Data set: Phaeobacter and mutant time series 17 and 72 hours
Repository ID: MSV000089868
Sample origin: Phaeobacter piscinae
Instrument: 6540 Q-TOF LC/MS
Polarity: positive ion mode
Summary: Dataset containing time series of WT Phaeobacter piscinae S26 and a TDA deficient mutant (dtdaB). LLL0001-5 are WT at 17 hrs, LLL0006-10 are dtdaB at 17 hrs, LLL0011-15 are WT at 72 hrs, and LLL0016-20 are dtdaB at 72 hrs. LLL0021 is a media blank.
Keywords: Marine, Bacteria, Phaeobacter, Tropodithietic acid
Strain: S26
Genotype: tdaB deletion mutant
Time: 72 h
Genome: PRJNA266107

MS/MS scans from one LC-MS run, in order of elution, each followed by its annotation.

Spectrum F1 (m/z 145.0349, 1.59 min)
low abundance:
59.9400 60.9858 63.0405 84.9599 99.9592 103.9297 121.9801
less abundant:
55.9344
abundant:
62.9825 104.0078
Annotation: No annotation.

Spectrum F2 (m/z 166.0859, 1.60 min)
low abundance:
40.9698 55.9810 65.0376 [C5H5+ loss of C4H7NO2] 68.0482 79.0543 [C6H7+ from *c1ccccc1] 84.9599 91.1147 93.0708 [C7H9+ from *Cc1ccccc1] 102.0466 118.0646 [C8H8N+ loss of CH4O2] 119.0734
less abundant:
51.0225 [C4H3+ loss of C5H9NO2]
abundant:
77.0384 [C6H5+ phenyl] 91.0544 [C7H7+ benzyl/tropylium] 103.0542 [C8H7+ loss of CH5NO2]
Annotation: Putatively Phenylalanine (C9H11NO2, [M+H]+): c1ccccc1CC(N)C(=O)O. Belongs to Organic acids and derivatives > Carboxylic acids and derivatives.

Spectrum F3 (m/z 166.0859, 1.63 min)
low abundance:
40.9701 79.0547 [C6H7+ from *c1ccccc1] 80.9448 93.0706 [C7H9+ from *Cc1ccccc1] 119.0703
less abundant:
84.9599 103.0547 [C8H7+ loss of CH5NO2]
abundant:
120.0804 [C8H10N+ phenylalanine immonium]
Annotation: Best structure, with high confidence: Phenylalanine, NC(Cc1ccccc1)C(=O)O (C9H11NO2, [M+H]+). Class: Carboxylic acids and derivatives.
Ranked candidates for C9H11NO2 [M+H]+: 94% Phenylalanine, NC(Cc1ccccc1)C(=O)O; 6% not listed

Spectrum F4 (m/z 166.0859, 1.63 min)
low abundance:
41.0387 42.0341 [C2H4N+ loss of C7H8O2] 55.0539 64.9761 65.0374 [C5H5+ loss of C4H7NO2] 68.9443 80.9437 102.0463 119.0737 120.0828
less abundant:
40.9700 51.0225 [C4H3+ loss of C5H9NO2] 79.0548 [C6H7+ from *c1ccccc1] 84.9599 91.0544 [C7H7+ benzyl/tropylium] 93.0709 [C7H9+ from *Cc1ccccc1]
abundant:
77.0390 [C6H5+ phenyl] 103.0544 [C8H7+ loss of CH5NO2]
Annotation: Putatively Phenylalanine (C9H11NO2, [M+H]+): c1ccccc1CC(N)C(=O)O Isomers are not excluded. Compound class: Organic acids and derivatives > Carboxylic acids and derivatives.

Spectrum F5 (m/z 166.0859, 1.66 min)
low abundance:
40.9701 44.0222 77.0397 79.0548 [C6H7+ from *c1ccccc1] 85.8798 88.0150 107.0498 [C7H7O+ loss of C2H5NO] 120.0183
less abundant:
84.9596 93.0700 [C7H9+ from *Cc1ccccc1]
abundant:
103.0543 [C8H7+ loss of CH5NO2] 120.0804 [C8H10N+ phenylalanine immonium]
Annotation: Putatively Phenylalanine (C9H11NO2, [M+H]+): c1cccc(CC(N)C(=O)O)c1. Compound class: Organic acids and derivatives > Carboxylic acids and derivatives.

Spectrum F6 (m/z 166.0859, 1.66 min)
low abundance:
52.9461 60.9749 77.9464 78.0483 79.0549 [C6H7+ loss of C3H5NO2] 80.0476 81.9600 84.9590 93.0694 [C7H9+ loss of C2H3NO2] 101.0396 104.0562 120.0789
less abundant:
40.9701 91.0549 [C7H7+ loss of C2H5NO2]
abundant:
77.0382 [C6H5+ loss of C3H7NO2] 103.0545 [C8H7+ loss of CH5NO2]
Annotation: Tentative: Phenylalanine (C9H11NO2, [M+H]+), NC(Cc1ccccc1)C(=O)O, or a close isomer. Compound class: Organic acids and derivatives > Carboxylic acids and derivatives.

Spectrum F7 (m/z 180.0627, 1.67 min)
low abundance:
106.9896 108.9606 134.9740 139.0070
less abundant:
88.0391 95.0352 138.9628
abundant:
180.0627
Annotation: Unassigned.

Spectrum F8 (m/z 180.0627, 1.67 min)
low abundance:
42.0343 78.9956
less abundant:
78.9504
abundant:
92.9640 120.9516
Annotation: Unknown.

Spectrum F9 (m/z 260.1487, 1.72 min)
less abundant:
41.0387 [C3H5+] 43.0170 [C2H3O+] 56.9632 88.0394 [C3H6NO2+ loss of C9H16O3] 100.0383 [C4H6NO2+ loss of C8H16O3] 112.0744 178.9580
abundant:
69.0698 [C5H9+ loss of C7H13NO5] 86.0972 [C5H12N+ loss of C7H10O5] 110.0965 [C7H12N+ loss of C5H10O5] 126.1263 146.0455 [C5H8NO4+ loss of C7H14O] 156.1026 [C8H14NO2+ loss of C4H8O3] 172.1312 174.1139 202.1082 [C9H16NO4+ loss of C3H6O] 214.0849 214.1442 [C11H20NO3+ loss of CH2O2]
Annotation: Ion C12H22NO5+, likely [M+H]+ of C12H21NO5; structure open. Class: Carboxylic acids and derivatives.

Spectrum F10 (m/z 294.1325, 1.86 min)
low abundance:
79.0549 [C6H7+] 103.0542 [C8H7+ loss of C7H13NO5] 144.1057 145.0905 149.0582 162.0886 195.9366
less abundant:
120.0812 [C8H10N+ loss of C7H10O5] 121.0659
abundant:
131.0491 [C9H7O+ loss of C6H13NO4] 144.0809 [C10H10N+ loss of C5H10O5] 190.0859 [C11H12NO2+ loss of C4H8O3] 236.0927 [C12H14NO4+ loss of C3H6O]
Annotation: Ion C15H20NO5+, likely [M+H]+ of C15H19NO5; structure open. Class: Carboxylic acids and derivatives.

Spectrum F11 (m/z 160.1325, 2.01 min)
low abundance:
42.0331 [C2H4N+ loss of C6H14O2] 43.0533 [C3H7+ loss of C5H11NO2] 55.0553 55.9344 58.0635 60.0441 67.0539 [C5H7+ loss of C3H11NO2] 69.0707 [C5H9+ loss of C3H9NO2] 71.0484 [C4H7O+ loss of C4H11NO] 72.0821 82.0666 86.9644
less abundant:
46.0284 [CH4NO+ loss of C7H14O] 102.0916 [C5H12NO+ loss of C3H6O]
abundant:
43.0173 [C2H3O+ loss of C6H15NO] 44.0492 [C2H6N+ loss of C6H12O2] 57.0697 [C4H9+ loss of C4H9NO2] 84.0806 [C5H10N+ loss of C3H8O2]
Annotation: Ion formula C8H18NO2+; adduct and structure open.

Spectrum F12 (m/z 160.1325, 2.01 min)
low abundance:
43.0417 43.0533 56.9418 58.0663 67.0568 69.0583 72.0805 [C4H10N+ loss of C4H8O2] 83.0718 84.0799
less abundant:
41.0382 [C3H5+ loss of C5H13NO2] 42.0335 [C2H4N+ loss of C6H14O2] 44.0493 [C2H6N+ loss of C6H12O2] 46.0284 57.0697
abundant:
43.0175 [C2H3O+ loss of C6H15NO]
Annotation: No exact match. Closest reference: 2-(Diethylamino)ethyl acrylate, C=CC(=O)OCCN(CC)CC ([M+H]+ 172.1332), shifted by -12.0000 (-C). Ion C8H18NO2+, neutral C8H17NO2. The scaffold is a hypothesis.

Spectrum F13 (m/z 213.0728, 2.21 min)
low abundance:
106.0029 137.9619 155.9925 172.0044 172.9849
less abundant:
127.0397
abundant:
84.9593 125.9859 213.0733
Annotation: No confident match or formula.

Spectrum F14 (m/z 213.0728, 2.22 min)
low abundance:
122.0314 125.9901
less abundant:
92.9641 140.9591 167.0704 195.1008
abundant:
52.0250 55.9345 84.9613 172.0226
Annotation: No confident match or formula.

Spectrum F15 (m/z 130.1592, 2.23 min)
low abundance:
60.9858
less abundant:
41.0586 44.9908 55.9345 56.9418 56.9783 57.0697 [C4H9+ loss of C4H11N]
abundant:
41.0385 [C3H5+ loss of C5H15N]
Annotation: Ion formula C8H20N+; adduct and structure open. Class: Organonitrogen compounds.

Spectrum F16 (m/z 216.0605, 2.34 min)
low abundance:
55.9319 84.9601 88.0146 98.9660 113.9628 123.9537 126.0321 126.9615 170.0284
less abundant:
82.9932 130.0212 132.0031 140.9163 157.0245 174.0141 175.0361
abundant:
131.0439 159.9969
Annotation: No confident match or formula.

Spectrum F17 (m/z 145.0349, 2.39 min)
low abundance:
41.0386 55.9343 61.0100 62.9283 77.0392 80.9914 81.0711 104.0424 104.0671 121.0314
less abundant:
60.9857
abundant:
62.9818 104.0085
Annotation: No confident match or formula.

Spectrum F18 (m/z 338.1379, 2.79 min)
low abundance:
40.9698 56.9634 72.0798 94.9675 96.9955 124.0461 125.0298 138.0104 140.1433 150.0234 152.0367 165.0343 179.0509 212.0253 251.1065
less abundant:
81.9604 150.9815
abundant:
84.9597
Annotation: Unassigned.

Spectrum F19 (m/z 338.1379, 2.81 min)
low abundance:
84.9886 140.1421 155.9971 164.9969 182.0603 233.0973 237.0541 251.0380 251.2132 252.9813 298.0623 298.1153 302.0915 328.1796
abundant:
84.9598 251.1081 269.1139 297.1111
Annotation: Not annotated.

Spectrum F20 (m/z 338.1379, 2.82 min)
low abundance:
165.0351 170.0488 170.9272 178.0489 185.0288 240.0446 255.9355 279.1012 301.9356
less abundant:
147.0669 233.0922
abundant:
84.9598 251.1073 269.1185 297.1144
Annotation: No annotation.

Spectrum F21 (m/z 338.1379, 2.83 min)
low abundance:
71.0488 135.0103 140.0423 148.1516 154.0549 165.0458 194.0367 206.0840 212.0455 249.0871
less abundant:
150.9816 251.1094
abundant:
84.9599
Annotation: Unknown.

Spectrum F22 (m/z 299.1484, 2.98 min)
less abundant:
41.0386 [C3H5+] 43.0169 [C2H3O+] 55.0180 [C3H3O+] 70.0362 73.0283 [C3H5O2+] 79.0547 [C6H7+] 83.0497 [C5H7O+] 108.0893 111.0455
abundant:
43.0532 [C3H7+] 45.0327 [C2H5O+] 55.0541 [C4H7+] 57.0331 [C3H5O+] 69.0332 [C4H5O+] 85.0280 [C4H5O2+] 91.0546 [C7H7+] 107.0853 [C8H11+ loss of C7H12O6] 135.0785
Annotation: Ion C15H23O6+, likely [M+H]+ of C15H22O6; structure open.

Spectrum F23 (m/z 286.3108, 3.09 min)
low abundance:
69.0699 [C5H9+] 198.9134 280.8415
less abundant:
72.0869 85.1003 [C6H13+] 222.0552 286.3080 [precursor]
abundant:
43.0538 [C3H7+] 57.0698 [C4H9+] 71.0858 [C5H11+]
Annotation: Ion formula C18H40NO+; adduct and structure open.

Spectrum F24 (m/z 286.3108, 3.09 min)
low abundance:
178.9075
less abundant:
55.9345 67.0541 [C5H7+] 71.0838 138.9330 140.9124
abundant:
43.0535 [C3H7+] 57.0698 [C4H9+]
Annotation: Ion formula C18H40NO+; adduct and structure open.

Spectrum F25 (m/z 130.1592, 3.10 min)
low abundance:
41.0384 [C3H5+ loss of C5H15N]
abundant:
43.0537 [C3H7+ loss of C5H13N] 57.0700 [C4H9+ loss of C4H11N] 71.0857 [C5H11+ loss of C3H9N] 130.1594 [precursor]
Annotation: Ion formula C8H20N+; adduct and structure open. Class: Organonitrogen compounds.

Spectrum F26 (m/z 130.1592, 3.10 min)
low abundance:
55.0540 71.0858 [C5H11+ loss of C3H9N]
abundant:
41.0384 [C3H5+ loss of C5H15N] 43.0539 [C3H7+ loss of C5H13N] 57.0698 [C4H9+ loss of C4H11N]
Annotation: Ion formula C8H20N+; adduct and structure open. Class: Organonitrogen compounds.

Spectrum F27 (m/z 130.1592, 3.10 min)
low abundance:
55.0540 57.0697
abundant:
41.0384 [C3H5+ loss of C5H15N] 43.0536 [C3H7+ loss of C5H13N]
Annotation: Ion formula C8H20N+; adduct and structure open. Class: Organonitrogen compounds.

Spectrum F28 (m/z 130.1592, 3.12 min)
low abundance:
41.0384 [C3H5+ loss of C5H15N]
abundant:
43.0539 [C3H7+ loss of C5H13N] 57.0700 [C4H9+ loss of C4H11N] 71.0860 [C5H11+ loss of C3H9N] 130.1596 [precursor]
Annotation: Ion formula C8H20N+; adduct and structure open. Class: Organonitrogen compounds.

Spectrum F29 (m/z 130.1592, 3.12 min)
low abundance:
55.0541 71.0857 [C5H11+ loss of C3H9N]
abundant:
41.0385 [C3H5+ loss of C5H15N] 43.0539 [C3H7+ loss of C5H13N] 57.0700 [C4H9+ loss of C4H11N]
Annotation: Ion formula C8H20N+; adduct and structure open. Class: Organonitrogen compounds.
